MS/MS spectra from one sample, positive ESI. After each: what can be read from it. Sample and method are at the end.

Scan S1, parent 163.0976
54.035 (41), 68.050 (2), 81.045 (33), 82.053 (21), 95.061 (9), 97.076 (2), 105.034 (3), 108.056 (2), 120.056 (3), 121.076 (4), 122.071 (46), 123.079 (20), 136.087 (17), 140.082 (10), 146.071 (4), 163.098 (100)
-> The ion is C8H11N4+. (p = 1.00). RT = 3.9 min.
Peaks: 54.035 = C3H4N+; 68.050 = C4H6N+ (loss of C4H5N3); 81.045 = C4H5N2+ (loss of C4H6N2); 95.061 = C5H7N2+ (loss of C3H4N2); 97.076 = C5H9N2+ (loss of C3H2N2); 108.056 = C5H6N3+ (loss of C3H5N); 120.056 = C6H6N3+ (loss of C2H5N); 121.076 = C7H9N2+ (loss of CH2N2); 122.071 = C6H8N3+ (loss of C2H3N); 123.079 = C6H9N3+•; 136.087 = C7H10N3+ (loss of HCN); 146.071 = C8H8N3+ (loss of NH3); 163.098 = C8H11N4+ precursor

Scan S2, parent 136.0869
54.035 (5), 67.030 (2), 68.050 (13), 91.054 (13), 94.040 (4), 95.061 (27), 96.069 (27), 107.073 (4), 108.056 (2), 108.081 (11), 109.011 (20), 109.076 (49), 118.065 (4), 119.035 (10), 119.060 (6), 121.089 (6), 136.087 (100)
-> The ion is C7H10N3+. (p = 1.00). RT = 3.8 min.
Peaks: 54.035 = C3H4N+ (loss of C4H6N2); 67.030 = C3H3N2+ (loss of C4H7N); 68.050 = C4H6N+ (loss of C3H4N2); 94.040 = C4H4N3+ (loss of C3H6); 95.061 = C5H7N2+ (loss of C2H3N); 108.056 = C5H6N3+ (loss of C2H4); 109.076 = C6H9N2+ (loss of HCN); 119.060 = C7H7N2+ (loss of NH3); 136.087 = C7H10N3+ precursor

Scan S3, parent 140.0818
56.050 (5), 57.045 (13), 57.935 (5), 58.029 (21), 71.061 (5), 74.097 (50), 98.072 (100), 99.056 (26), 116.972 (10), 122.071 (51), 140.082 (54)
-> Likely formula C6H9N3O ([M+H]+, ion C6H10N3O+). (p = 0.93). RT = 3.9 min.
Peaks: 56.050 = C3H6N+ (loss of C3H4N2O); 57.045 = C2H5N2+ (loss of C4H5NO); 58.029 = C2H4NO+ (loss of C4H6N2); 71.061 = C3H7N2+ (loss of C3H3NO); 98.072 = C4H8N3+ (loss of C2H2O); 99.056 = C4H7N2O+ (loss of C2H3N); 122.071 = C6H8N3+ (loss of H2O); 140.082 = C6H10N3O+ precursor

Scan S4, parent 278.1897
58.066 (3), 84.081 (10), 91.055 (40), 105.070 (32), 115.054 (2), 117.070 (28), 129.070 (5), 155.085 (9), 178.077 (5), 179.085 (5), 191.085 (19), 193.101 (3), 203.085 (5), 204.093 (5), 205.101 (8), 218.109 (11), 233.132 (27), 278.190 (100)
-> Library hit: Amitriptyline; C20H23N; [M+H]+; CN(C)CCC=C1c2ccccc2CCc2ccccc21. Stereochemistry is not determined. RT = 3.8 min.
Peaks: 58.066 = C3H8N+ dimethyliminium; 84.081 = C5H10N+; 91.055 = C7H7+ benzyl/tropylium; 105.070 = C8H9+; 115.054 = C9H7+; 117.070 = C9H9+; 129.070 = C10H9+; 155.085 = C12H11+; 178.077 = C14H10+•; 179.085 = C14H11+ (loss of C6H13N); 191.085 = C15H11+ (loss of C5H13N); 193.101 = C15H13+ (loss of C5H11N); 204.093 = C16H12+•; 205.101 = C16H13+ from *C=C1c2ccccc2CCc2ccccc21; 218.109 = C17H14+•; 233.132 = C18H17+ (loss of C2H7N); 278.190 = C20H24N+ precursor

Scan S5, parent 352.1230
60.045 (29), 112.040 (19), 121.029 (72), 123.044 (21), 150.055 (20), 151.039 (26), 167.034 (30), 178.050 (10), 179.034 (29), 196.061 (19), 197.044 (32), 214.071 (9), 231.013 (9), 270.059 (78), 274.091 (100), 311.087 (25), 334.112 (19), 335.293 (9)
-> Likely formula C13H21NO10 ([M+H]+, ion C13H22NO10+). (p = 0.98). RT = 3.8 min.
Peaks: 60.045 = C2H6NO+; 112.040 = C5H6NO2+; 121.029 = C7H5O2+; 123.044 = C7H7O2+; 150.055 = C8H8NO2+; 151.039 = C8H7O3+; 167.034 = C8H7O4+; 178.050 = C9H8NO3+; 179.034 = C9H7O4+; 214.071 = C9H12NO5+
Candidates for C13H21NO10 [M+H]+, with the chance of each: N-Acetyl-9-O-acetylneuraminic acid, CC(=O)NC1C(O)CC(O)(C(=O)O)OC1C(O)C(O)COC(C)=O: 11%; CC(=O)NC1C(OC(C)=O)CC(O)(C(=O)O)OC1C(O)C(O)CO: 4%; 7-O-Acetyl-N-acetylneuraminic acid, CC(=O)NC1C(O)CC(O)(C(=O)O)OC1C(OC(C)=O)C(O)CO: 4%; none of these: 81%

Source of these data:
Acquired on: q-exactive plus
This injection: run type: standard
Data set: chronic-stage Chagas disease - inner vs outer left ventricle (mouse)
